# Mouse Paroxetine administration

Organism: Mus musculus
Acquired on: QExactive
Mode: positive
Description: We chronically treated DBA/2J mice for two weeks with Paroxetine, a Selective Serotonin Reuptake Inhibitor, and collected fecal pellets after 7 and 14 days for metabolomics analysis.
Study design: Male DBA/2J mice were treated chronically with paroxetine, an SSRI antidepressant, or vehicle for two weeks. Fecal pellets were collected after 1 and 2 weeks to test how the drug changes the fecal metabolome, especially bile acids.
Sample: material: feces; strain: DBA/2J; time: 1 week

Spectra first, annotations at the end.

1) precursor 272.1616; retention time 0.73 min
70.0656; 27.0 C4H8N+ / 72.0812; 18.9 C4H10N+ / 84.0811; 12.5 C5H10N+ loss of C7H12N2O4 / 86.0967; 31.5 C5H12N+ loss of C7H10N2O4 / 110.0603; 4.5 / 116.0708; 100.0 C5H10NO2+ loss of C7H12N2O2 / 117.0742; 6.0 / 127.0392; 5.0 / 129.1024; 42.9 C6H13N2O+ loss of C6H9NO3 / 157.0977; 6.8 / 184.1084; 5.9 C8H14N3O2+ loss of C4H8O2
2) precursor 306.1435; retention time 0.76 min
84.0811; 4.3 / 86.0967; 10.0 / 102.0552; 4.8 C4H8NO2+ / 130.0504; 11.2 / 130.0653; 28.4 C9H8N+ loss of C6H12N2O4 / 132.0810; 28.1 C9H10N+ loss of C6H10N2O4 / 132.1018; 4.9 / 144.0810; 9.4 C10H10N+ loss of C5H10N2O4 / 159.0920; 100.0 C10H11N2+ loss of C5H9NO4 / 160.0952; 10.4 / 170.0603; 16.7 C11H8NO+ loss of C4H12N2O3 / 289.1182; 40.3 C15H17N2O4+ loss of NH3 / 290.1216; 7.2 / 306.1446; 4.5 C15H20N3O4+ (precursor)
3) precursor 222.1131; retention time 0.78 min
58.0657; 6.6 / 70.0656; 6.5 / 72.0811; 5.5 / 73.0288; 8.8 C3H5O2+ loss of C9H11NO / 84.0811; 4.8 / 86.0966; 8.3 / 89.0598; 4.7 / 119.0493; 6.9 / 119.0732; 4.9 / 120.0810; 56.4 / 158.0968; 17.7 C11H12N+ loss of CH2O2 + H2O / 176.1073; 100.0 C11H14NO+ loss of CH2O2 / 177.1110; 12.6 / 178.1230; 6.1 C11H16NO+ loss of CO2 / 222.1128; 22.7 C12H16NO3+ (precursor)
4) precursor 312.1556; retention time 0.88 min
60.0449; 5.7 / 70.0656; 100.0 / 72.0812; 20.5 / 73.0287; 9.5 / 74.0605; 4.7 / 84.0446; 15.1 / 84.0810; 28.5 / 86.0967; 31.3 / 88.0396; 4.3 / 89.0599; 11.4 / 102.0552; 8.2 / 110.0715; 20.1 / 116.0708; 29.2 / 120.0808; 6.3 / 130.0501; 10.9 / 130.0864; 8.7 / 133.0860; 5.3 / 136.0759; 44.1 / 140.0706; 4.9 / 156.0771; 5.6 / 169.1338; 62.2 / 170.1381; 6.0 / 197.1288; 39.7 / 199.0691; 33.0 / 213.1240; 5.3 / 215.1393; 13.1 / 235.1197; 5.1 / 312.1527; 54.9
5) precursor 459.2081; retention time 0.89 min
70.0656; 100.0 C4H8N+ / 71.0688; 4.5 / 72.0812; 13.9 C4H10N+ / 84.0447; 4.7 C4H6NO+ / 86.0967; 29.5 C5H12N+ / 102.0552; 4.3 C4H8NO2+ / 116.0708; 33.8 C5H10NO2+ / 129.1023; 4.0 C6H13N2O+ / 187.1080; 6.0 C8H15N2O3+ / 215.1395; 66.3 C10H19N2O3+ / 216.1428; 7.2 / 217.0827; 5.8 C8H13N2O5+ / 229.1551; 80.1 C11H21N2O3+ / 230.1585; 12.6
6) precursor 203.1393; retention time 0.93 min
60.0450; 5.9 C2H6NO+ loss of C7H13NO2 / 70.0656; 8.0 C4H8N+ loss of C5H11NO3 / 72.0812; 56.8 C4H10N+ loss of C5H9NO3 / 84.0446; 8.1 C4H6NO+ loss of C5H13NO2 / 84.0811; 8.4 C5H10N+ loss of C4H9NO3 / 86.0967; 46.5 C5H12N+ loss of C4H7NO3 / 120.0811; 17.2 / 126.0552; 14.9 C6H8NO2+ loss of C3H11NO / 130.0865; 5.4 C6H12NO2+ loss of C3H7NO / 132.1022; 100.0 C6H14NO2+ loss of C3H5NO / 133.1055; 8.1 / 138.0551; 12.8 / 143.1181; 17.0 C7H15N2O+ loss of C2H4O2 / 147.1130; 4.6 C6H15N2O2+ loss of C3H4O / 157.1340; 5.0 C8H17N2O+ loss of CH2O2 / 186.1129; 5.1 C9H16NO3+ loss of NH3 / 203.1391; 8.0 C9H19N2O3+ (precursor)
7) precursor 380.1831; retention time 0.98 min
70.0656; 100.0 C4H8N+ / 72.0812; 10.0 C4H10N+ / 74.0604; 7.5 C3H8NO+ / 84.0811; 7.9 C5H10N+ / 86.0966; 10.1 C5H12N+ / 96.0446; 4.4 C5H6NO+ / 116.0709; 8.5 C5H10NO2+ / 120.0810; 29.6 / 130.0652; 4.7 C9H8N+ / 136.0759; 27.6 C8H10NO+ / 171.1131; 10.5 C8H15N2O2+ / 175.0866; 4.2 C10H11N2O+ / 182.0637; 7.2 / 182.0814; 4.0 C9H12NO3+ loss of C9H14N2O3 / 199.1080; 10.2 C9H15N2O3+ loss of C9H11NO3 / 217.0983; 5.2 C12H13N2O2+ loss of C6H13NO4 / 217.1185; 46.1 C9H17N2O4+ loss of C9H9NO2 / 218.1211; 4.7 / 233.1288; 9.3 C13H17N2O2+ loss of C5H9NO4 / 234.1243; 15.1 C12H16N3O2+ loss of C6H10O4 / 261.1239; 8.3 C14H17N2O3+ loss of C4H9NO3 / 279.1341; 20.8 C14H19N2O4+ loss of C4H7NO2 / 310.1730; 8.2 / 380.1821; 14.5 C18H26N3O6+ (precursor)
8) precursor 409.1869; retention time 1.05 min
70.0656; 5.9 C4H8N+ / 86.0967; 4.1 C5H12N+ / 136.0759; 4.5 C8H10NO+ / 146.0603; 15.9 C9H8NO+ / 188.0709; 100.0 C11H10NO2+ / 189.0743; 11.5 / 205.0976; 32.4 C11H13N2O2+ / 206.1010; 4.2
9) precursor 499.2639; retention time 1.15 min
70.0656; 45.3 C4H8N+ / 72.0811; 18.3 C4H10N+ / 84.0446; 5.3 C4H6NO+ / 84.0811; 9.4 C5H10N+ / 86.0966; 45.4 C5H12N+ / 110.0715; 36.9 C5H8N3+ / 116.0707; 13.8 C5H10NO2+ / 120.0808; 33.9 / 156.0770; 80.3 C6H10N3O2+ / 166.0618; 6.9 C7H8N3O2+ / 188.0708; 6.1 C11H10NO2+ / 219.1500; 12.5 C13H19N2O+ / 229.1548; 7.8 C11H21N2O3+ / 235.1194; 78.1 C11H15N4O2+ / 236.1225; 6.4 / 253.1296; 100.0 C11H17N4O3+ / 254.1329; 13.3 / 295.1647; 10.2 C15H23N2O4+
10) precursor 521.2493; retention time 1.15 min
60.0449; 13.7 C2H6NO+ / 70.0655; 85.7 C4H8N+ / 72.0812; 20.8 C4H10N+ / 74.0606; 28.5 C3H8NO+ / 84.0445; 20.6 C4H6NO+ / 84.0809; 17.6 C5H10N+ / 86.0966; 100.0 C5H12N+ / 87.0554; 19.2 C3H7N2O+ / 102.0552; 14.9 C4H8NO2+ / 110.0713; 14.9 C5H8N3+ / 116.0708; 44.5 C5H10NO2+ / 120.0810; 13.8 / 132.1024; 24.6 C6H14NO2+ / 138.0531; 20.9 C5H9NNaO2+ / 159.0769; 21.1 C6H11N2O3+ / 173.0924; 13.7 C7H13N2O3+ / 173.1288; 14.3 C8H17N2O2+ / 188.0706; 23.2 C11H10NO2+ / 201.1236; 15.3 C9H17N2O3+ / 217.0818; 20.0 / 229.1549; 31.5 C11H21N2O3+ / 244.1665; 8.3 / 279.1324; 13.9 / 287.1361; 26.1 / 294.1428; 14.5 C12H21N3NaO4+ / 384.1913; 32.6 / 440.2637; 16.1 C24H34N5O3+ loss of CNNaO2 / 521.2479; 29.8 C25H34N6NaO5+ (precursor)
11) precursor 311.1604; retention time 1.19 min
60.0449; 10.2 C2H6NO+ / 70.0655; 7.2 C4H8N+ / 72.0811; 2.1 C4H10N+ / 84.0810; 23.9 C5H10N+ / 85.0649; 2.4 C5H9O+ / 86.0966; 8.0 C5H12N+ / 110.0965; 2.2 C7H12N+ / 116.0708; 2.5 C5H10NO2+ loss of C10H13NO3 / 117.0659; 6.4 C4H9N2O2+ loss of C11H14O3 / 120.0809; 22.3 / 121.0843; 3.0 / 126.0915; 5.8 C7H12NO+ loss of C8H11NO4 / 128.1071; 2.3 C7H14NO+ loss of C8H9NO4 / 130.0863; 13.2 C6H12NO2+ loss of C9H11NO3 / 140.0706; 23.8 C7H10NO2+ loss of C8H13NO3 / 145.0609; 6.3 C5H9N2O3+ loss of C10H14O2 / 154.0863; 4.0 C8H12NO2+ loss of C7H11NO3 / 155.0428; 3.5 / 166.0864; 23.5 C9H12NO2+ loss of C6H11NO3 / 167.0903; 3.0 / 169.1337; 4.7 C9H17N2O+ loss of C6H6O4 / 177.1022; 3.6 C10H13N2O+ loss of C5H10O4 / 197.1283; 2.8 C10H17N2O2+ loss of C5H6O3 / 199.0689; 6.2 / 223.1079; 6.2 C11H15N2O3+ loss of C4H8O2 / 268.1266; 3.4 / 269.1493; 5.5 C13H21N2O4+ loss of C2H2O / 311.1597; 100.0 C15H23N2O5+ (precursor)
12) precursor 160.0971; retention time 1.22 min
55.9350; 11.8 / 57.0704; 89.8 C4H9+ loss of C3H5NO3 / 72.0812; 9.3 C4H10N+ loss of C3H4O3 / 72.9375; 8.6 / 76.0396; 100.0 C2H6NO2+ loss of C5H8O / 85.0650; 64.6 C5H9O+ loss of C2H5NO2 / 86.0683; 4.1 / 90.9479; 7.3 / 113.9638; 47.4 / 114.0915; 4.9 C6H12NO+ loss of CH2O2 / 128.9509; 13.8 / 131.9744; 16.2 / 135.9456; 7.7 / 137.9870; 4.2 / 146.9616; 8.1 / 153.9562; 4.1

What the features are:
1 (272.1616): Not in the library, but it fragments like Valylproline (CC(C)C(N)C(=O)N1CCCC1C(=O)O) offset by +57.0215 = +C2H3NO. Formula C12H21N3O4, [M+H]+. The scaffold is a hypothesis.
2 (306.1435): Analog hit: a known compound | CC(C)(NC(=O)C(N)Cc1c[nH]c2ccccc12)C(=O)O | [M+H]+ | delta +15.9949 | +O. So [M+H]+ of C15H19N3O4. Suggests an extra oxygen (hydroxylated or oxidized form). The scaffold is a hypothesis.
3 (222.1131): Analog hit: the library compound | CC(CO)NC(Cc1ccccc1)C(=O)O | [M+H]+ | delta -2.0157 | -H2. Likely C12H15NO3, observed as [M+H]+. Treat the relationship as a lead only.
4 (312.1556): Unknown.
5 (459.2081): Composition C19H31N4O9+; not identified further.
6 (203.1393): C9H19N2O3+; most likely C9H18N2O3 as [M+H]+. No structure assigned. Class: Carboxylic acids and derivatives.
7 (380.1831): C18H26N3O6+; most likely C18H25N3O6 as [M+H]+. No structure assigned.
8 (409.1869): Composition C22H25N4O4+; not identified further. Class: Indoles and derivatives.
Possible structures for C11H12N2O2 [2M+H]+ (probability): Tryptophan, NC(Cc1c[nH]c2ccccc12)C(=O)O: 0.30; none of these: 0.70
9 (499.2639): C25H35N6O5+; most likely C25H34N6O5 as [M+H]+. No structure assigned.
Possible structures for C25H34N6O5 [M+H]+ (probability): CC(C)C(NC(=O)C(N)Cc1ccccc1)C(=O)N1CCCC1C(=O)NC(Cc1cnc[nH]1)C(=O)O (in silico): 0.08; CC(C)C(N)C(=O)NC(Cc1ccccc1)C(=O)N1CCCC1C(=O)NC(Cc1cnc[nH]1)C(=O)O (in silico): 0.08; none of these: 0.84
10 (521.2493): C25H34N6NaO5+; most likely C25H34N6O5 as [M+Na]+. No structure assigned. Another ion of the same compound would help confirm this.
11 (311.1604): C15H23N2O5+; most likely C15H22N2O5 as [M+H]+. No structure assigned.
12 (160.0971): C7H14NO3+; most likely C7H13NO3 as [M+H]+. No structure assigned. Class: Carboxylic acids and derivatives.
Possible structures for C7H13NO3 [M+H]+ (probability): Gly-C5:0, CCCCC(=O)NCC(=O)O: 0.30; Isovalerylglycine, CC(C)CC(=O)NCC(=O)O: 0.15; 2-methylbutyrylglycine, CCC(C)C(=O)NCC(=O)O: 0.05; none of these: 0.50
